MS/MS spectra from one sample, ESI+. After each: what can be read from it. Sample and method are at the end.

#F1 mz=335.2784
s (> 25 %):
89.0593 133.0855 85.1007 [C6H13+]
m (5–25 %):
195.1222 [C8H19O5+] 71.0851 [C5H11+] 107.0698 [C4H11O3+] 151.0961 [C6H15O4+] 177.1117 57.0702 [C4H9+]
w (≤ 5 %):
83.0851 130.0860 90.0626 134.0889 73.0643 99.1164 141.1634 97.1007 317.2118 196.1250 95.0852 275.2003 149.1167 317.2482 87.0436 109.1007 121.1004 86.1041 229.2152
Annotation: Ion C18H39O5+, likely [M+H]+ of C18H38O5; structure open. Class: Organooxygen compounds. Confidence 0.97. Retention 9.5 min.
Ranked candidates for C18H38O5 [M+H]+: 2-[2-[2-(2-decoxyethoxy)ethoxy]ethoxy]ethanol, CCCCCCCCCCOCCOCCOCCOCCO, p=0.30; 2-[2-[2-[2-(3-methylnonoxy)ethoxy]ethoxy]ethoxy]ethanol, CCCCCCC(C)CCOCCOCCOCCOCCO, p=0.07; 2-[2-[2-[2-(8-methylnonoxy)ethoxy]ethoxy]ethoxy]ethanol, CC(C)CCCCCCCOCCOCCOCCOCCO, p=0.06; 2-[2-[2-[2-(7-methylnonoxy)ethoxy]ethoxy]ethoxy]ethanol, CCC(C)CCCCCCOCCOCCOCCOCCO, p=0.03; other, p=0.54

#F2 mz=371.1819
s (> 25 %):
371.1819 [precursor]
w (≤ 5 %):
315.1190 [C16H20NaO5+ (loss of C4H8)] 125.0955 [C8H13O+] 133.0645 [C9H9O+] 109.1006 [C8H13+] 353.2473 97.1006 [C7H13+] 95.0848 [C7H11+] 85.0648 [C5H9O+] 353.2101 81.0699 [C6H9+]
Annotation: Ion C20H28NaO5+, likely [M+Na]+ of C20H28O5; structure open. Confidence 0.93. Retention 9.5 min.

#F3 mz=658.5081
s (> 25 %):
117.0905 [C6H13O2+] 59.0496 [C3H7O+] 101.0956 [C6H13O+]
m (5–25 %):
59.0467 175.1319 [C9H19O3+] 159.1382 [C9H19O2+] 115.0750 [C6H11O2+] 233.1738 [C12H25O4+] 99.0801 [C6H11O+] 83.0853 [C6H11+]
w (≤ 5 %):
87.0438 [C4H7O2+] 386.6979 561.8624 135.1005 503.9384 628.4727 238.0224 125.8785 602.2956 589.8923 86.0058 372.8615 74.0882 84.0797 225.2426
Annotation: Ion C33H72NO11+, likely [M+NH4]+ of C33H68O11; structure open. Class: Organooxygen compounds. Confidence 0.96. Retention 9.9 min.
Ranked candidates for C33H68O11 [M+NH4]+: CCCOC(C)COC(C)COC(C)COC(C)COC(C)COC(C)COC(C)COC(C)COC(C)COC(C)CO, p=0.27; CC(O)COC(C)COC(C)COC(C)COC(C)COC(C)COC(C)COC(C)COC(C)COC(C)COC(C)C (in silico), p=0.13; other, p=0.60

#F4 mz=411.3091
s (> 25 %):
111.1162 [C8H15+] 155.0696 [C8H11O3+] 129.1267 [C8H17O+] 173.0804 [C8H13O4+] 69.0694 [C5H9+]
m (5–25 %):
127.0747 [C7H11O2+] 81.0693 [C6H9+] 109.1006 [C8H13+] 95.0849 [C7H11+] 109.0643 [C7H9O+] 83.0848 [C6H11+] 265.1792 [C16H25O3+] 393.2781 113.0952 [C7H13O+] 121.1007 [C9H13+] 59.0495 [C3H7O+] 123.1160 [C9H15+] 85.1008 [C6H13+] 147.1159 [C11H15+] 135.1160 [C10H15+] 133.1005 [C10H13+] 101.0957 [C6H13O+]
w (≤ 5 %):
137.1317 [C10H17+] 179.1054 [C11H15O2+] 149.1321 [C11H17+] 119.0844 [C9H11+] 269.2069 85.0644 [C5H9O+]
Annotation: Composition C24H43O5+; not identified further. Confidence 0.91. Retention 10.0 min.

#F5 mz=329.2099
s (> 25 %):
187.1113 [C13H15O+]
m (5–25 %):
269.1893 [C19H25O+ (loss of C2H4O2)] 329.2120 [precursor] 227.1427 [C16H19O+]
w (≤ 5 %):
199.1113 213.1269 227.1770 251.1787 203.0465 287.2007
Annotation: Composition C21H29O3+; not identified further. Class: Prenol lipids. Confidence 1.00. Retention 10.0 min.

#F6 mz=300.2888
s (> 25 %):
62.0603 [C2H8NO+] 283.2612 [C18H35O2+ (loss of NH3)] 282.2778 [C18H36NO+ (loss of H2O)] 176.1058 287.9989 289.0023 109.1004 [C8H13+] 123.1162 [C9H15+] 277.0061 254.1960
m (5–25 %):
127.1223
Annotation: Lipid: NAE 16:0 (C18H37NO2, [M+H]+). Retention 10.2 min.

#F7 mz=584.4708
s (> 25 %):
133.0854 [C6H13O3+] 89.0592 [C4H9O2+] 59.0497 [C3H7O+] 101.0957 [C6H13O+] 117.0906 [C6H13O2+] 177.1119 [C8H17O4+]
m (5–25 %):
159.1378 [C9H19O2+] 71.0858 [C5H11+] 59.0468 85.1011 [C6H13+] 83.0853 [C6H11+] 185.0231 97.0648 [C6H9O+] 107.0702 [C4H11O3+] 229.1424 [C12H21O4+] 327.2026 270.2630 166.0834 339.2534 72.9893
w (≤ 5 %):
375.4171 179.9937 303.0038 257.3246 582.3002 90.9046 330.4078 99.0803 [C6H11O+]
Annotation: Ion C30H66NO9+, likely [M+NH4]+ of C30H62O9; structure open. Confidence 0.95. Retention 10.7 min.

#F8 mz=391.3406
s (> 25 %):
85.1007 [C6H13+] 71.0851 [C5H11+] 59.0488 [C3H7O+] 57.0695 [C4H9+] 117.0906 [C6H13O2+]
m (5–25 %):
391.3360 [precursor] 89.0593 83.0851 [C6H11+] 99.1162 [C7H15+] 133.0860 97.1005 [C7H13+] 109.1009 [C8H13+] 69.0694 [C5H9+] 95.0850 [C7H11+] 123.1165 [C9H15+] 111.1161 [C8H15+] 141.1633 [C10H21+] 195.1262
w (≤ 5 %):
149.1338 123.0808 121.1012 137.1335 81.0693 295.1798 101.0958 373.3264 99.0800 119.0856
Annotation: Ion C22H47O5+, likely [M+H]+ of C22H46O5; structure open. Confidence 0.96. Retention 10.7 min.
Ranked candidates for C22H46O5 [M+H]+: 2-[2-[2-(2-tetradecoxyethoxy)ethoxy]ethoxy]ethanol, CCCCCCCCCCCCCCOCCOCCOCCOCCO, p=0.30; CCCCCCCCCCOCC(C)OCC(C)OCC(C)OCC(C)O, p=0.10; 2-[2-[2-(2-decoxypropoxy)propoxy]propoxy]propan-1-ol, CCCCCCCCCCOC(C)COC(C)COC(C)COC(C)CO, p=0.03; other, p=0.57

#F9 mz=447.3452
s (> 25 %):
447.3429 [precursor] 389.3028 [C25H41O3+ (loss of C3H6O)] 109.1006 [C8H13+] 95.0850 [C7H11+] 123.1163 [C9H15+] 183.1011 [C10H15O3+] 121.1007 [C9H13+] 429.3320 403.3184 [C26H43O3+ (loss of C2H4O)] 137.1320 [C10H17+] 289.1217 135.1166 [C10H15+] 169.0853 [C9H13O3+] 397.3078 [C27H41O2+ (loss of CH6O2)] 163.1470 [C12H19+]
m (5–25 %):
97.1006 [C7H13+] 81.0699 [C6H9+] 137.0962 [C9H13O+] 83.0855 [C6H11+] 107.0855 [C8H11+] 432.0568 149.1321 [C11H17+] 431.9994 147.1165 [C11H15+] 111.1165 [C8H15+] 123.0797 [C8H11O+] 69.0700 [C5H9+] 139.1108 [C9H15O+]
Annotation: Composition C28H47O4+; not identified further. Confidence 0.99. Retention 10.8 min.

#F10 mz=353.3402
s (> 25 %):
109.1006 [C8H13+] 123.1163 [C9H15+] 151.1476 [C11H19+] 111.1162 [C8H15+] 97.1006 [C7H13+] 69.0694 [C5H9+] 137.1319 [C10H17+] 95.0849 [C7H11+] 83.0850 [C6H11+] 191.1787 [C14H23+] 149.1319 [C11H17+]
m (5–25 %):
125.1319 [C9H17+] 135.1162 [C10H15+] 127.1109 [C8H15O+] 165.1630 [C12H21+] 81.0694 [C6H9+] 121.1009 [C9H13+] 193.1944 [C14H25+] 163.1475 [C12H19+] 177.1633 [C13H21+] 85.0641 [C5H9O+] 71.0852 [C5H11+] 107.0854 [C8H11+] 233.2259 179.1789 [C13H23+] 207.2093 [C15H27+] 205.1941 85.1005 [C6H13+]
Annotation: Ion C23H45O2+, likely [M+H]+ of C23H44O2; structure open. Confidence 0.91. Retention 10.9 min.

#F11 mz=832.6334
s (> 25 %):
89.0592 [C4H9O2+] 133.0854 [C6H13O3+]
m (5–25 %):
177.1121 [C8H17O4+] 117.0904 [C6H13O2+] 85.1005 [C6H13+] 87.0437 [C4H7O2+] 97.1012 [C7H13+] 83.0861 [C6H11+] 131.0702 [C6H11O3+] 109.1012 [C8H13+]
w (≤ 5 %):
111.1168 [C8H15+] 101.0597 [C5H9O2+] 808.7205 165.0916 380.2791 730.6821 224.2791 632.1722 539.7717 182.8361 80.0302 133.9821 121.1010 310.0587 343.3815 541.0473 261.1508 127.0755
Annotation: Ion C42H90NO14+, likely [M+NH4]+ of C42H86O14; structure open. Class: Organooxygen compounds. Confidence 0.93. Retention 11.0 min.
Ranked candidates for C42H86O14 [M+NH4]+: CCCCCCCCCCCCCCCCOCCOCCOCCOCCOCCOCCOCCOCCOCCOCCOCCOCCOCCO, p=0.30; other, p=0.70

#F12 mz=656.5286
s (> 25 %):
89.0592 133.0855
m (5–25 %):
177.1115 85.1006 [C6H13+] 71.0852 [C5H11+] 107.0697 [C4H11O3+] 97.1007 [C7H13+] 117.0905 [C6H13O2+] 87.0436 [C4H7O2+] 73.0648 [C4H9O+] 57.0703 [C4H9+] 130.0857
w (≤ 5 %):
111.1161 [C8H15+] 83.0851 [C6H11+] 220.1702 536.3986 615.6498 584.2952 126.0829 615.2398 461.8220 580.8994 90.9988
Annotation: Ion C34H74NO10+, likely [M+NH4]+ of C34H70O10; structure open. Class: Organooxygen compounds. Confidence 0.96. Retention 11.1 min.
Ranked candidates for C34H70O10 [M+NH4]+: CCCCCCCCCCCCCCCCOCCOCCOCCOCCOCCOCCOCCOCCOCCO, p=0.58; other, p=0.42

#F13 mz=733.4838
s (> 25 %):
733.4833 [precursor] 323.1817 [C16H28NaO5+]
m (5–25 %):
433.2909 [C24H42NaO5+] 605.3630 [C32H54NaO9+]
w (≤ 5 %):
606.3658 434.2932 324.1855 111.1169 [C8H15+] 228.0412 130.0080 658.0699 395.0903 250.9784 246.8605 659.9775
Annotation: Ion C40H70NaO10+, likely [M+Na]+ of C40H70O10; structure open. Confidence 0.91. Retention 11.1 min.

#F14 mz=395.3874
s (> 25 %):
109.1008 [C8H13+] 111.1164 [C8H15+] 123.1165 [C9H15+] 151.1478 [C11H19+] 97.1008 [C7H13+] 69.0695 [C5H9+] 83.0851 [C6H11+] 137.1321 [C10H17+] 95.0851 [C7H11+] 149.1320 [C11H17+]
m (5–25 %):
125.1321 [C9H17+] 165.1633 [C12H21+] 191.1792 [C14H23+] 81.0695 [C6H9+] 127.1114 [C8H15O+] 85.1009 [C6H13+] 163.1474 [C12H19+] 177.1635 [C13H21+] 193.1946 [C14H25+] 179.1791 [C13H23+] 85.0644 [C5H9O+] 71.0851 [C5H11+] 233.2255 139.1479 [C10H19+] 135.1164 [C10H15+] 121.1007 [C9H13+] 107.0853 [C8H11+] 235.2406 [C17H31+]
Annotation: Ion C26H51O2+, likely [M+H]+ of C26H50O2; structure open. Confidence 0.81. Retention 11.3 min.

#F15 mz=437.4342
s (> 25 %):
109.1006 [C8H13+] 97.1006 [C7H13+] 111.1162 [C8H15+] 123.1163 [C9H15+] 151.1475 [C11H19+] 83.0850 [C6H11+] 69.0694 [C5H9+] 137.1319 [C10H17+] 95.0849 [C7H11+] 125.1320 [C9H17+]
m (5–25 %):
165.1632 [C12H21+] 191.1780 [C14H23+] 149.1319 [C11H17+] 127.1110 [C8H15O+] 71.0851 [C5H11+] 81.0694 [C6H9+] 85.1006 [C6H13+] 193.1943 [C14H25+] 179.1793 [C13H23+] 85.0648 [C5H9O+] 135.1162 [C10H15+] 57.0705 [C4H9+] 163.1479 [C12H19+] 177.1634 [C13H21+] 121.1011 [C9H13+] 233.2255 [C17H29+] 139.1478 [C10H19+]
w (≤ 5 %):
153.1637 [C11H21+]
Annotation: Ion C29H57O2+, likely [M+H]+ of C29H56O2; structure open. Confidence 0.84. Retention 11.8 min.

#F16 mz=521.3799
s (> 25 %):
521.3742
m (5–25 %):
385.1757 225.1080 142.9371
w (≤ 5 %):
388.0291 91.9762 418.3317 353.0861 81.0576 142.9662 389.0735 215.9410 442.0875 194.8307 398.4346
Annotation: Unassigned. Retention 11.9 min.

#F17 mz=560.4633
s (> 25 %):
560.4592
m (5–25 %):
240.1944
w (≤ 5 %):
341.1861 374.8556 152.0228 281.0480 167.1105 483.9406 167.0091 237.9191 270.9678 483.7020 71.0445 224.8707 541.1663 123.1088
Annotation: No annotation. Retention 12.4 min.

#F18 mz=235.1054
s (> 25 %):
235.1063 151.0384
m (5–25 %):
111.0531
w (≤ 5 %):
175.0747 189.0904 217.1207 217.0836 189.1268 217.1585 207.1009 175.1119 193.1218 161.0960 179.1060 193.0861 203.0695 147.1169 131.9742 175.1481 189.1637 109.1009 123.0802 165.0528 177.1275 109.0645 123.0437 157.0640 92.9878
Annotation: No confident match or formula. Retention 14.7 min.

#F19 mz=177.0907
s (> 25 %):
177.0900 [precursor]
m (5–25 %):
159.0797 [C11H11O+ (loss of H2O)] 149.0953 [C10H13O+ (loss of CO)] 149.0594 [C9H9O2+ (loss of C2H4)]
w (≤ 5 %):
153.9359 167.0223 135.0805 [C9H11O+ (loss of C2H2O)] 131.0847 [C10H11+ (loss of CH2O2)] 149.0220 107.0849 [C8H11+ (loss of C3H2O2)] 121.0643 [C8H9O+ (loss of C3H4O)] 121.1003 [C9H13+ (loss of C2O2)] 149.0110 159.0427 146.9604 93.0694 [C7H9+ (loss of C4H4O2)] 159.1157 105.0691 [C8H9+ (loss of C3H4O2)] 133.0639 [C9H9O+ (loss of C2H4O)] 150.0301 135.1155 147.0430 [C9H7O2+ (loss of C2H6)] 147.0795 [C10H11O+ (loss of CH2O)] 131.0486 [C9H7O+ (loss of C2H6O)] 160.0614 149.1319 52.9443 61.9440
Annotation: Composition C11H13O2+; not identified further. Confidence 0.99. Retention 15.0 min.

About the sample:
Source given for the study: environmental samples
Acquired on: LTQ Orbitrap Elite
Preparation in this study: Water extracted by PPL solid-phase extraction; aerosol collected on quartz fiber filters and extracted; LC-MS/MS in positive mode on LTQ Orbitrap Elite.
Setting: coastal air
Material: aerosol
Latitude and longitude as deposited: 32.58 N, 117.13 W
Method: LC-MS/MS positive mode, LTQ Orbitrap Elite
Site: Imperial Beach
Title: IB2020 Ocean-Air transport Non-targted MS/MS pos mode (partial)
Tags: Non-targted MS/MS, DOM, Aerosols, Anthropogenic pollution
